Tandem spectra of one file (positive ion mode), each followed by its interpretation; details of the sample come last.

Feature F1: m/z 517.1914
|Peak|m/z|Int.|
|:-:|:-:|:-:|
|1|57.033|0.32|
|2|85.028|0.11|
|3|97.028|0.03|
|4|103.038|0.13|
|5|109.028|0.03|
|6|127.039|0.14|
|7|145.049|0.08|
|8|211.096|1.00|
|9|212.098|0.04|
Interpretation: Ion formula C23H33O13+; adduct and structure open. Confidence 0.97. RT = 1.5 min.
Peaks:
57.033 C3H5O+
85.028 C4H5O2+
103.038 C4H7O3+
127.039 C6H7O3+
145.049 C6H9O4+
211.096 C11H15O4+

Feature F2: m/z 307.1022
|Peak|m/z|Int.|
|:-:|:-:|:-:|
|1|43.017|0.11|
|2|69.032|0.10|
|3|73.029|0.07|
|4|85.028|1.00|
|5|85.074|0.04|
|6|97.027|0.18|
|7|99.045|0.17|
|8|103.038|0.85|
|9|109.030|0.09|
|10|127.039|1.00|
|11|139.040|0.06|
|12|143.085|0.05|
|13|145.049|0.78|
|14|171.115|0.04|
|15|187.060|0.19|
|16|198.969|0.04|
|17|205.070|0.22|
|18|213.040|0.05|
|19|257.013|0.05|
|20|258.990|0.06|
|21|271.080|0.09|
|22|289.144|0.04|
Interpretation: Ion formula C12H19O9+; adduct and structure open. Confidence 1.00. RT = 1.5 min.
Candidates, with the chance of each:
30% CC(O)(CC(=O)O)CC(=O)OCC1OC(O)C(O)C(O)C1O as [M+H-H2O]+
4% OCC1=CC(O)C(O)C(OC2C(CO)OC(O)C(O)C2O)O1 as [M+H-H2O]+
4% CC(=O)OCC1OC(OC2COC(=O)C2)C(O)C(O)C1O as [M+H]+ (in silico)
62% not listed
Peaks:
43.017 C2H3O+
69.032 C4H5O+
73.029 C3H5O2+
85.028 C4H5O2+
97.027 C5H5O2+
99.045 C5H7O2+
103.038 C4H7O3+
127.039 C6H7O3+
139.040 C7H7O3+
143.085 C11H11+
145.049 C6H9O4+
187.060 C8H11O5+
205.070 C8H13O6+
213.040 C9H9O6+ loss of C3H10O3
271.080 C12H15O7+ loss of 2 H2O

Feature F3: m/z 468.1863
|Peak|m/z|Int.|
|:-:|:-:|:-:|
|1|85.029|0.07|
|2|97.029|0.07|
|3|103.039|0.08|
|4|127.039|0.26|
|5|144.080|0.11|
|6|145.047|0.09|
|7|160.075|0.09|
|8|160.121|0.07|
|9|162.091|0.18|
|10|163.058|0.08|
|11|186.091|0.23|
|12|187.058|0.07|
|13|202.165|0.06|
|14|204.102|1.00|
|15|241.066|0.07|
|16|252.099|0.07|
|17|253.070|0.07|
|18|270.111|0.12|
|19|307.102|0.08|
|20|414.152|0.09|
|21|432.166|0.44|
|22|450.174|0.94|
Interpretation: Likely formula C22H29NO10 ([M+H]+, ion C22H30NO10+). Confidence 0.95. RT = 1.5 min.
Candidates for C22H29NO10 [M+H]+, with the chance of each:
22% CC(O)(CC(=O)O)CC(=O)OCC1OC(OCCc2c[nH]c3ccccc23)C(O)C(O)C1O (in silico)
78% not listed
Peaks:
85.029 C4H5O2+
97.029 C5H5O2+
103.039 C4H7O3+
127.039 C6H7O3+
144.080 C10H10N+
160.075 C10H10NO+
162.091 C10H12NO+
186.091 C12H12NO+
187.058 C8H11O5+
204.102 C12H14NO2+
253.070 C12H13O6+
270.111 C16H16NO3+
307.102 C12H19O9+
414.152 C22H24NO7+ loss of 3 H2O
432.166 C22H26NO8+ loss of 2 H2O
450.174 C22H28NO9+ loss of H2O

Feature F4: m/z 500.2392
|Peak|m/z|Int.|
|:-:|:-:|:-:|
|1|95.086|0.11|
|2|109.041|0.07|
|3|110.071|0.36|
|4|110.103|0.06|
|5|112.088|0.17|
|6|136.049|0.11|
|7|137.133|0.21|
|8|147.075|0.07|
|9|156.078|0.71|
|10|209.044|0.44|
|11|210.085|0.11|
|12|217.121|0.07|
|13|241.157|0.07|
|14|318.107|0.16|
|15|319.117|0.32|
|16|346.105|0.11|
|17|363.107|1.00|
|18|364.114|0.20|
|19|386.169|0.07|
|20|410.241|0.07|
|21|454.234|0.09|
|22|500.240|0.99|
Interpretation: Likely formula C26H33N3O7 ([M+H]+, ion C26H34N3O7+). Confidence 0.91. RT = 1.5 min.
Peaks:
95.086 C7H11+
109.041 C5H5N2O+
110.071 C5H8N3+
136.049 C6H6N3O+
137.133 C10H17+
147.075 C5H11N2O3+
209.044 C10H9O5+
217.121 C14H17O2+
241.157 C17H21O+
318.107 C15H16N3O5+
319.117 C17H19O6+
363.107 C16H17N3O7+•
364.114 C16H18N3O7+
386.169 C20H24N3O5+
410.241 C24H32N3O3+ loss of C2H2O4
454.234 C25H32N3O5+ loss of CH2O2
500.240 precursor

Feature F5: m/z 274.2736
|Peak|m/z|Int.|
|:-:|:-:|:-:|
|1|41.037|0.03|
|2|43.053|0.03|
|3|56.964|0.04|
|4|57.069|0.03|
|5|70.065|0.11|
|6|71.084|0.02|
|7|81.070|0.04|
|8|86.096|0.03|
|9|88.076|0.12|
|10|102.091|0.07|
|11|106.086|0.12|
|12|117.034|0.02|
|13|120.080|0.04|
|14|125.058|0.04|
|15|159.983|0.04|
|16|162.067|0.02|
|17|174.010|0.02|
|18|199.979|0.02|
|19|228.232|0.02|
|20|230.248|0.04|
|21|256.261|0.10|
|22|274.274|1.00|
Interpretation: Ion formula C16H36NO2+; adduct and structure open. Confidence 1.00. RT = 1.6 min.
Candidates, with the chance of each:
30% Palmitic acid, CCCCCCCCCCCCCCCC(=O)O as [M+NH4]+
18% Lauryldiethanolamine, CCCCCCCCCCCCN(CCO)CCO as [M+H]+
52% not listed
Peaks:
43.053 C3H7+
57.069 C4H9+
70.065 C4H8N+
71.084 C5H11+
81.070 C6H9+
86.096 C5H12N+
88.076 C4H10NO+
102.091 C5H12NO+
106.086 C4H12NO2+
228.232 C14H30NO+ loss of C2H6O
230.248 C14H32NO+ loss of C2H4O
256.261 C16H34NO+ loss of H2O
274.274 precursor

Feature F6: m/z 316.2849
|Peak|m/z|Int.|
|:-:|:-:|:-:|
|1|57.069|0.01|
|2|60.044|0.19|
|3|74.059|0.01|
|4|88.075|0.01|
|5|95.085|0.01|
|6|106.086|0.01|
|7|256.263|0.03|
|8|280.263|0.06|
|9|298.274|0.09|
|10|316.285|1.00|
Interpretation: Likely formula C18H37NO3 ([M+H]+, ion C18H38NO3+). Confidence 0.81. RT = 1.7 min.
Candidates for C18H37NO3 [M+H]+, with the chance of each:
10% 2-(hydroxymethyl)-5-tridecylpyrrolidine-3,4-diol, CCCCCCCCCCCCCC1NC(CO)C(O)C1O
90% not listed
Peaks:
57.069 C4H9+
60.044 C2H6NO+
74.059 C3H8NO+
95.085 C7H11+
106.086 C4H12NO2+
256.263 C16H34NO+ loss of C2H4O2
280.263 C18H34NO+ loss of 2 H2O
298.274 C18H36NO2+ loss of H2O
316.285 precursor

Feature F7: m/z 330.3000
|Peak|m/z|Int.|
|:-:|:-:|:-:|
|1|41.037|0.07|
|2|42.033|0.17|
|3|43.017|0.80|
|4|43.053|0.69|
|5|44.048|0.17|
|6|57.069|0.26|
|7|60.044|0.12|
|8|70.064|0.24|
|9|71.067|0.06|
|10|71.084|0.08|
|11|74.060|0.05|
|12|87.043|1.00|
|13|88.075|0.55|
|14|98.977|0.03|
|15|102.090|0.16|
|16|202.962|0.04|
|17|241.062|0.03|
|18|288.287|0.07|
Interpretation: Likely formula C19H39NO3 ([M+H]+, ion C19H40NO3+). Confidence 0.94. RT = 1.7 min.
Candidates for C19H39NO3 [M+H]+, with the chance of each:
11% CCCCCCCCCCCCCN(CCO)CCOC(C)=O (in silico)
89% not listed
Peaks:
42.033 C2H4N+
43.017 C2H3O+
43.053 C3H7+
44.048 C2H6N+
57.069 C4H9+
60.044 C2H6NO+
70.064 C4H8N+
71.084 C5H11+
74.060 C3H8NO+
87.043 C4H7O2+
88.075 C4H10NO+
102.090 C5H12NO+
288.287 C17H38NO2+ loss of C2H2O

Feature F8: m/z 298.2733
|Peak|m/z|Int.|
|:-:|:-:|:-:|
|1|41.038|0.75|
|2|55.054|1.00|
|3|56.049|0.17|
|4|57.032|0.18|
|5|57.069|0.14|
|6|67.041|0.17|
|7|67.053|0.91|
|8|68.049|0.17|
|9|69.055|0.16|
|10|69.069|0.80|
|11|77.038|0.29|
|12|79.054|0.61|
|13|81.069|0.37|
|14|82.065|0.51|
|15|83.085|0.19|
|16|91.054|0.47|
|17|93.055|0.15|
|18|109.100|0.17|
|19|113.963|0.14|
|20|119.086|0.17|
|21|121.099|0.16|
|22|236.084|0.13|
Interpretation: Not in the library, but it fragments like SPB 18:1;O2 offset by -2.0157 = -H2. Likely C18H35NO2, observed as [M+H]+. The scaffold is a hypothesis. RT = 1.7 min.
Peaks:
41.038 C3H5+
55.054 C4H7+
56.049 C3H6N+
57.069 C4H9+
67.053 C5H7+
68.049 C4H6N+
69.069 C5H9+
77.038 C6H5+
79.054 C6H7+
81.069 C6H9+
82.065 C5H8N+
83.085 C6H11+
91.054 C7H7+
109.100 C8H13+

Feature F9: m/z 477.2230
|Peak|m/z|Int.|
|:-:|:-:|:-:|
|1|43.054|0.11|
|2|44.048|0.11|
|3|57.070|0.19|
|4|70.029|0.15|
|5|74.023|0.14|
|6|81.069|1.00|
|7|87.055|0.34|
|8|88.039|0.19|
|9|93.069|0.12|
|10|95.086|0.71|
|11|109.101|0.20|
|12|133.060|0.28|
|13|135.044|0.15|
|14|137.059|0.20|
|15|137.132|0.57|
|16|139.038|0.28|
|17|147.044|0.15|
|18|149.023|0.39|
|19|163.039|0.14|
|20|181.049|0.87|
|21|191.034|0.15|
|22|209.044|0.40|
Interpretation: Ion formula C24H33N2O8+; adduct and structure open. Class: Carboxylic acids and derivatives. Confidence 0.93. RT = 1.7 min.
Peaks:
43.054 C3H7+
44.048 C2H6N+
57.070 C4H9+
70.029 C3H4NO+
74.023 C2H4NO2+
81.069 C6H9+
87.055 C3H7N2O+
88.039 C3H6NO2+
93.069 C7H9+
95.086 C7H11+
109.101 C8H13+
133.060 C4H9N2O3+
135.044 C8H7O2+
137.059 C8H9O2+
137.132 C10H17+
139.038 C7H7O3+
147.044 C9H7O2+
149.023 C8H5O3+
163.039 C9H7O3+
181.049 C9H9O4+
191.034 C10H7O4+
209.044 C10H9O5+

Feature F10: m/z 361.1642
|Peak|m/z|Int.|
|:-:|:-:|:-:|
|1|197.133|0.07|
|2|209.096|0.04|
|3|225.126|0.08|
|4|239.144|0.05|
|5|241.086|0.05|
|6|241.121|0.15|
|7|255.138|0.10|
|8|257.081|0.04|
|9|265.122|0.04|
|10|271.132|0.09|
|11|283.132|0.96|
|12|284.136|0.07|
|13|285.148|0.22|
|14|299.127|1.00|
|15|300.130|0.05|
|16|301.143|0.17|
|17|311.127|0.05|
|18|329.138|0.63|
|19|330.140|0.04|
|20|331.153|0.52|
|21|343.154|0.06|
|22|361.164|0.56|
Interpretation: Ion formula C20H25O6+; adduct and structure open. Confidence 1.00. RT = 1.8 min.
Peaks:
197.133 C15H17+
209.096 C15H13O+
225.126 C16H17O+
239.144 C17H19O+
241.086 C15H13O3+
241.121 C16H17O2+
255.138 C17H19O2+
257.081 C15H13O4+
265.122 C18H17O2+ loss of C2H8O4
271.132 C17H19O3+ loss of C3H6O3
283.132 C18H19O3+ loss of C2H6O3
285.148 C18H21O3+ loss of C2H4O3
299.127 C18H19O4+ loss of C2H6O2
301.143 C18H21O4+ loss of C2H4O2
311.127 C19H19O4+ loss of CH6O2
329.138 C19H21O5+ loss of CH4O
331.153 C19H23O5+ loss of CH2O
343.154 C20H23O5+ loss of H2O
361.164 precursor

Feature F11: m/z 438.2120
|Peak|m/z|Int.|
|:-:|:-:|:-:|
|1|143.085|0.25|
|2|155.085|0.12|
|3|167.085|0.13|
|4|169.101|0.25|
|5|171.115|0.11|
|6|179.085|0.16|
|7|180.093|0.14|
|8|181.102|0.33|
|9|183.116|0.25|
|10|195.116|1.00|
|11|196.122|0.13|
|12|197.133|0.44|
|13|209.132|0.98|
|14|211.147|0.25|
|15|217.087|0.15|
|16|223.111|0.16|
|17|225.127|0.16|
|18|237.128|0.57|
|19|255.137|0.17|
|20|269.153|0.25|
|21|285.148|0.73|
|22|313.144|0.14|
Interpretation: Likely formula C22H28O8 ([M+NH4]+, ion C22H32NO8+). Confidence 0.93. RT = 1.9 min.
Peaks:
143.085 C11H11+
155.085 C12H11+
167.085 C13H11+
169.101 C13H13+
171.115 C13H15+
179.085 C14H11+
180.093 C14H12+•
181.102 C14H13+
183.116 C14H15+
195.116 C15H15+
197.133 C15H17+
209.132 C16H17+
211.147 C16H19+
217.087 C16H11N+•
223.111 C16H15O+
225.127 C16H17O+
237.128 C17H17O+
255.137 C17H19O2+
269.153 C18H21O2+
285.148 C18H21O3+
313.144 C19H21O4+

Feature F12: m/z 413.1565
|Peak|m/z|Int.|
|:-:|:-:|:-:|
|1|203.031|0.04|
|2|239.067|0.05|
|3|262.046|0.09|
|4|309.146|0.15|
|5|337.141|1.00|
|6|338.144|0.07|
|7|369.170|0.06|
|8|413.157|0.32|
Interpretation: Likely formula C21H26O7 ([M+Na]+, ion C21H26NaO7+). Confidence 0.93. RT = 1.9 min.
Peaks:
239.067 C13H12NaO3+
413.157 precursor

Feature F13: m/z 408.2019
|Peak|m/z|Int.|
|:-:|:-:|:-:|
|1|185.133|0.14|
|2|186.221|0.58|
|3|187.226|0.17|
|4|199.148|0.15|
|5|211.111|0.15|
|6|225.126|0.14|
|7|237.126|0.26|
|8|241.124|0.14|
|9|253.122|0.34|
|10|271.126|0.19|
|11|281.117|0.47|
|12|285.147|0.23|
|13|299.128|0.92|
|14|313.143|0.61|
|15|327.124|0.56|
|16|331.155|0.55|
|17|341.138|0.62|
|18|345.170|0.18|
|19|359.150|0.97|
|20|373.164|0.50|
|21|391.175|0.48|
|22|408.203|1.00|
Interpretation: Likely formula C21H26O7 ([M+NH4]+, ion C21H30NO7+). Confidence 0.96. RT = 1.9 min.
Peaks:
185.133 C14H17+
199.148 C15H19+
211.111 C15H15O+
225.126 C16H17O+
281.117 C18H17O3+
285.147 C18H21O3+
299.128 C18H19O4+
313.143 C19H21O4+ loss of C2H9NO3
327.124 C19H19O5+ loss of C2H11NO2
331.155 C19H23O5+ loss of C2H7NO2
341.138 C20H21O5+ loss of CH9NO2
345.170 C20H25O5+ loss of CH5NO2
359.150 C20H23O6+ loss of CH7NO
373.164 C21H25O6+ loss of H2O + NH3
391.175 C21H27O7+ loss of NH3
408.203 precursor

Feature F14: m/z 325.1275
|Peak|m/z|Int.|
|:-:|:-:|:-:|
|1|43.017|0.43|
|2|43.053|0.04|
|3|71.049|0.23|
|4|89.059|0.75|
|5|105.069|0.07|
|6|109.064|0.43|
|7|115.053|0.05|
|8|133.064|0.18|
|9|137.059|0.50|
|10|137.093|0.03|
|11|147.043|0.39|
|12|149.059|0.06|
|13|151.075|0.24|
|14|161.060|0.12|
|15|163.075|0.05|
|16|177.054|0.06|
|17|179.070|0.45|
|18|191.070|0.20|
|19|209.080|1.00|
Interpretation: Likely formula C16H20O7 ([M+H]+, ion C16H21O7+). Confidence 0.92. RT = 2.1 min.
Candidates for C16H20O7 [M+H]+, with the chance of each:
13% COc1cc(C(O)C(C)OC(=O)C2(C)OC2C)cc2c1OCO2 (in silico)
87% not listed
Peaks:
43.017 C2H3O+
71.049 C4H7O+
89.059 C4H9O2+
105.069 C8H9+
109.064 C7H9O+
115.053 C9H7+
133.064 C9H9O+
137.059 C8H9O2+
147.043 C9H7O2+
149.059 C9H9O2+
151.075 C9H11O2+
161.060 C10H9O2+
163.075 C10H11O2+
177.054 C10H9O3+
179.070 C10H11O3+
191.070 C11H11O3+
209.080 C11H13O4+

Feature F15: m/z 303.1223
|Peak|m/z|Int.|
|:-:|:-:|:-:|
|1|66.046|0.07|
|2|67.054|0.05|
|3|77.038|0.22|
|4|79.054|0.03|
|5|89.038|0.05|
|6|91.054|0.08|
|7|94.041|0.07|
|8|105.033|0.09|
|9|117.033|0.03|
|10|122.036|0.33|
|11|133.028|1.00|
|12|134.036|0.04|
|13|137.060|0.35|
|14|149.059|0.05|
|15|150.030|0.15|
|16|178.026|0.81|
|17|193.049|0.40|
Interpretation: Likely formula C17H18O5 ([M+H]+, ion C17H19O5+). Class: Coumarins and derivatives. Confidence 0.95. RT = 2.1 min.
Candidates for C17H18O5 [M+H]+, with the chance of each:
15% COc1cc2ccc(=O)oc2cc1OCC=C(C)CCC=O (in silico)
85% not listed
Peaks:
67.054 C5H7+
77.038 C6H5+
89.038 C7H5+
91.054 C7H7+
105.033 C7H5O+
122.036 C7H6O2+•
133.028 C8H5O2+
137.060 C8H9O2+
149.059 C9H9O2+
150.030 C8H6O3+•
178.026 C9H6O4+•
193.049 C10H9O4+

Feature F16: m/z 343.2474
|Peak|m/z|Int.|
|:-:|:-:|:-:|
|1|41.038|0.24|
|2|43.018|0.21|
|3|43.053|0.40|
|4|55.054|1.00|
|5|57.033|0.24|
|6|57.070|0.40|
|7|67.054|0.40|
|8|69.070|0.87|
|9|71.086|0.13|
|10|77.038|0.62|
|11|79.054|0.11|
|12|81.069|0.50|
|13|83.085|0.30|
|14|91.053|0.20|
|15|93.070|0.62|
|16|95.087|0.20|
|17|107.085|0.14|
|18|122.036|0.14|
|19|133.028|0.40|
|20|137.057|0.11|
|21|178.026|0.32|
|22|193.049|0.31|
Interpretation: Ion formula C19H35O5+; adduct and structure open. Another ion of the same compound would help confirm this. Confidence 0.97. RT = 2.1 min.
Peaks:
41.038 C3H5+
43.018 C2H3O+
43.053 C3H7+
55.054 C4H7+
57.033 C3H5O+
57.070 C4H9+
67.054 C5H7+
69.070 C5H9+
71.086 C5H11+
77.038 C6H5+
79.054 C6H7+
81.069 C6H9+
83.085 C6H11+
91.053 C7H7+
93.070 C7H9+
107.085 C8H11+
122.036 C7H6O2+•
133.028 C8H5O2+

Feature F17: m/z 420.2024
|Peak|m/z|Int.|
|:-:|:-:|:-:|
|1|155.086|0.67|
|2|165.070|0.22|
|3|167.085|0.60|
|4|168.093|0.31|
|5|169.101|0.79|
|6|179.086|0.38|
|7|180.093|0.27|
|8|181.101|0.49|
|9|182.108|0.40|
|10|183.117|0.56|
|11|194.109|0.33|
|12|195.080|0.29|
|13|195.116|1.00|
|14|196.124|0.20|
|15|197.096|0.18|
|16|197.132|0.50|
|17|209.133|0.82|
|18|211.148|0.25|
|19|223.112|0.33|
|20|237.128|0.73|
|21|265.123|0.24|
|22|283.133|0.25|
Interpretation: Likely formula C22H26O7 ([M+NH4]+, ion C22H30NO7+). Confidence 0.93. RT = 2.3 min.
Candidates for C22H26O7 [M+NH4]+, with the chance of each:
6% C=C1CC23CC1CCC2C12OC(=O)C(C)(C4OC4C1OC(C)=O)C2C3C(=O)OC
6% C=C1CC23CC1(OC(C)=O)CCC2C12CCC(=O)C(C)(C(=O)O1)C2C3C(=O)OC
88% not listed
Peaks:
155.086 C12H11+
165.070 C13H9+
167.085 C13H11+
168.093 C13H12+•
169.101 C13H13+
179.086 C14H11+
180.093 C14H12+•
181.101 C14H13+
182.108 C14H14+•
183.117 C14H15+
194.109 C15H14+•
195.080 C14H11O+
195.116 C15H15+
196.124 C15H16+•
197.096 C14H13O+
197.132 C15H17+
209.133 C16H17+
211.148 C16H19+
223.112 C16H15O+
237.128 C17H17O+
283.133 C18H19O3+

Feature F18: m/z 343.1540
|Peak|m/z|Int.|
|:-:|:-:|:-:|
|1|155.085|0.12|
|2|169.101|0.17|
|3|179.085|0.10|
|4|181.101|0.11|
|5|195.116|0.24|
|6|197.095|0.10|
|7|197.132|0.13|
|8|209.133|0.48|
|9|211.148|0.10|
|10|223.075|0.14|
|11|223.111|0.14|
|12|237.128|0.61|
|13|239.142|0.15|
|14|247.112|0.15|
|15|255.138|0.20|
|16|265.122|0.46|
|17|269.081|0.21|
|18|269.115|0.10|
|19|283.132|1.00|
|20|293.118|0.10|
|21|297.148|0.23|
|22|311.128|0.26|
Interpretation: Ion formula C20H23O5+; adduct and structure open. Confidence 1.00. RT = 2.3 min.
Peaks:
155.085 C12H11+
169.101 C13H13+
179.085 C14H11+
181.101 C14H13+
195.116 C15H15+
197.095 C14H13O+
197.132 C15H17+
209.133 C16H17+
211.148 C16H19+
223.075 C15H11O2+
223.111 C16H15O+
237.128 C17H17O+
239.142 C17H19O+
247.112 C18H15O+ loss of C2H8O4
255.138 C17H19O2+ loss of C3H4O3
265.122 C18H17O2+ loss of C2H6O3
269.081 C16H13O4+ loss of C4H10O
269.115 C17H17O3+ loss of C3H6O2
283.132 C18H19O3+ loss of C2H4O2
293.118 C19H17O3+ loss of CH6O2
297.148 C19H21O3+ loss of CH2O2
311.128 C19H19O4+ loss of CH4O

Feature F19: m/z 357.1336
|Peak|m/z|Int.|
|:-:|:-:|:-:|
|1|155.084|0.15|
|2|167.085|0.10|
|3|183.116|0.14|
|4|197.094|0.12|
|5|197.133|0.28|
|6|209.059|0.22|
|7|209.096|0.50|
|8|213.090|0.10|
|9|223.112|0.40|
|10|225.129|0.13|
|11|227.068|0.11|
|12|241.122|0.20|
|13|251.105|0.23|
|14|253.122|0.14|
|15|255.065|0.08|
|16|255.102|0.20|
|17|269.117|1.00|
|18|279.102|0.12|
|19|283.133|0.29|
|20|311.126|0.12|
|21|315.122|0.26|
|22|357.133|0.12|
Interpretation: Ion formula C20H21O6+; adduct and structure open. Confidence 0.99. RT = 2.4 min.
Peaks:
155.084 C12H11+
167.085 C13H11+
183.116 C14H15+
197.094 C14H13O+
197.133 C15H17+
209.059 C14H9O2+
209.096 C15H13O+
213.090 C14H13O2+
223.112 C16H15O+
241.122 C16H17O2+
251.105 C17H15O2+
253.122 C17H17O2+
255.065 C15H11O4+
255.102 C16H15O3+
269.117 C17H17O3+ loss of C3H4O3
279.102 C18H15O3+ loss of C2H6O3
283.133 C18H19O3+ loss of C2H2O3
311.126 C19H19O4+ loss of CH2O2
315.122 C18H19O5+ loss of C2H2O
357.133 precursor

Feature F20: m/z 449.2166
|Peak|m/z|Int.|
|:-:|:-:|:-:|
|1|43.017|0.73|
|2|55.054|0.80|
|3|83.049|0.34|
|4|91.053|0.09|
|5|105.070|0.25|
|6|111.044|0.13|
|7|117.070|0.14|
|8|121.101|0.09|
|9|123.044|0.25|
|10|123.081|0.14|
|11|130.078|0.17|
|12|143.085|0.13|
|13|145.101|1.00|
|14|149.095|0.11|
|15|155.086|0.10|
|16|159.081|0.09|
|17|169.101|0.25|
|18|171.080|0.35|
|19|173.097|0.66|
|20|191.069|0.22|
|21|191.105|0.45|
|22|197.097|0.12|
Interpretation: Likely formula C24H32O8 ([M+H]+, ion C24H33O8+). Confidence 0.95. RT = 2.6 min.
Peaks:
43.017 C2H3O+
55.054 C4H7+
83.049 C5H7O+
91.053 C7H7+
105.070 C8H9+
111.044 C6H7O2+
117.070 C9H9+
121.101 C9H13+
123.044 C7H7O2+
123.081 C8H11O+
130.078 C10H10+•
143.085 C11H11+
145.101 C11H13+
149.095 C10H13O+
155.086 C12H11+
159.081 C11H11O+
169.101 C13H13+
171.080 C12H11O+
173.097 C12H13O+
191.069 C11H11O3+
191.105 C12H15O2+

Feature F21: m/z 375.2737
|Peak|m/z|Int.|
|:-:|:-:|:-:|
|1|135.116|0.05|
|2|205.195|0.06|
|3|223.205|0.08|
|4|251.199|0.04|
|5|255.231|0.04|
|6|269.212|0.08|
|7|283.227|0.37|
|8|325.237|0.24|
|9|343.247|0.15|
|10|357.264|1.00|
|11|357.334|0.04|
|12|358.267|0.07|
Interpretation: Likely formula C20H38O6 ([M+H]+, ion C20H39O6+). Confidence 0.95. RT = 2.9 min.
Candidates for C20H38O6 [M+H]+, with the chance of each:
20% COC(=O)CCCCCCCCCCCCCCC(=O)OCC(O)CO (in silico)
80% not listed
Peaks:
135.116 C10H15+
205.195 C15H25+
223.205 C15H27O+
269.212 C16H29O3+
283.227 C17H31O3+ loss of C3H8O3
325.237 C19H33O4+ loss of CH6O2
343.247 C19H35O5+ loss of CH4O
357.264 C20H37O5+ loss of H2O

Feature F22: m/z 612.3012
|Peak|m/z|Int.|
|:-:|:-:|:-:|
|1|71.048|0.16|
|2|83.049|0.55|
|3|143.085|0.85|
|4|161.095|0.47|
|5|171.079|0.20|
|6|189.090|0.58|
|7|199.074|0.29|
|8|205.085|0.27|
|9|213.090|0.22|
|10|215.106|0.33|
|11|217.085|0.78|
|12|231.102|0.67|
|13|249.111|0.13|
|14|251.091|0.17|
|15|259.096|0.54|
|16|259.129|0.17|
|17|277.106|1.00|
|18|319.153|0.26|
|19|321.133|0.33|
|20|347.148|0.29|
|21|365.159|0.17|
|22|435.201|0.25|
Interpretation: Likely formula C30H42O12 ([M+NH4]+, ion C30H46NO12+). Class: Carboxylic acids and derivatives. Confidence 0.96. RT = 3.0 min.
Candidates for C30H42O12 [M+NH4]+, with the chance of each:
43% CC=C(C)C(=O)OC1C(C)=C2C(C1OC(=O)CCC)C(C)(OC(C)=O)CC(OC(=O)CCC)C1(O)C2OC(=O)C1(C)O
57% not listed
Peaks:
71.048 C4H7O+
83.049 C5H7O+
143.085 C11H11+
161.095 C11H13O+
171.079 C12H11O+
189.090 C12H13O2+
199.074 C13H11O2+
205.085 C12H13O3+
213.090 C14H13O2+
215.106 C14H15O2+
217.085 C13H13O3+
231.102 C14H15O3+
249.111 C14H17O4+
251.091 C13H15O5+
259.096 C15H15O4+
277.106 C15H17O5+
319.153 C18H23O5+
321.133 C17H21O6+
347.148 C19H23O6+
365.159 C19H25O7+
435.201 C23H31O8+

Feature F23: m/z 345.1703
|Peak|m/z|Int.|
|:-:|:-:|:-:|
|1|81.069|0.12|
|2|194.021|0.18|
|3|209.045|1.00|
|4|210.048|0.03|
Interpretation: Likely formula C20H24O5 ([M+H]+, ion C20H25O5+). Class: Prenol lipids. Confidence 0.98. RT = 3.0 min.
Candidates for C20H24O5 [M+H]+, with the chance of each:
4% COc1c(OCC=C(C)CCC=C(C)C)c(=O)oc2cccc(O)c12
4% COc1c(OCC=C(C)CCC=C(C)C)c(=O)oc2c(O)cccc12
4% COc1c(OCC=C(C)CCC=C(C)C)c2c(O)cccc2oc1=O
88% not listed
Peaks:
81.069 C6H9+
194.021 C9H6O5+•
209.045 C10H9O5+

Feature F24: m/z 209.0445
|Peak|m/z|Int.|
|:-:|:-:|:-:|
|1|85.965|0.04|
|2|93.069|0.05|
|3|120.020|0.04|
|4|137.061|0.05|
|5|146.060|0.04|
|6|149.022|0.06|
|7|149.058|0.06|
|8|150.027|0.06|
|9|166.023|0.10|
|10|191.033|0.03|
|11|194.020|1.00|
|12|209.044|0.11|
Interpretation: Ion formula C10H9O5+; adduct and structure open. Possibly formed in the source. Confidence 0.97. RT = 3.0 min.
Peaks:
93.069 C7H9+
194.020 C9H6O5+•
209.044 precursor

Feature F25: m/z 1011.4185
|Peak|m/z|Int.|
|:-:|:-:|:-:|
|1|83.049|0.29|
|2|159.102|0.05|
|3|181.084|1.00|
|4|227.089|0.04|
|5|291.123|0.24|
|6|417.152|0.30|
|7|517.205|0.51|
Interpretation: Ion formula C50H68NaO20+; adduct and structure open. Class: Benzodioxoles. Confidence 0.95. RT = 3.1 min.
Peaks:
83.049 C5H7O+
159.102 C8H15O3+
181.084 C8H14NaO3+
227.089 C9H16NaO5+
291.123 C16H19O5+

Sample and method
Sample origin: Thapsia garganica
Preparation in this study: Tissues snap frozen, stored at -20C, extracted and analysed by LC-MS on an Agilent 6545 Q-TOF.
Dataset: Thapsia Chemical Defense
Tags: Thapsia, Chemical defense, Thapsigargin, Nortrilobolide
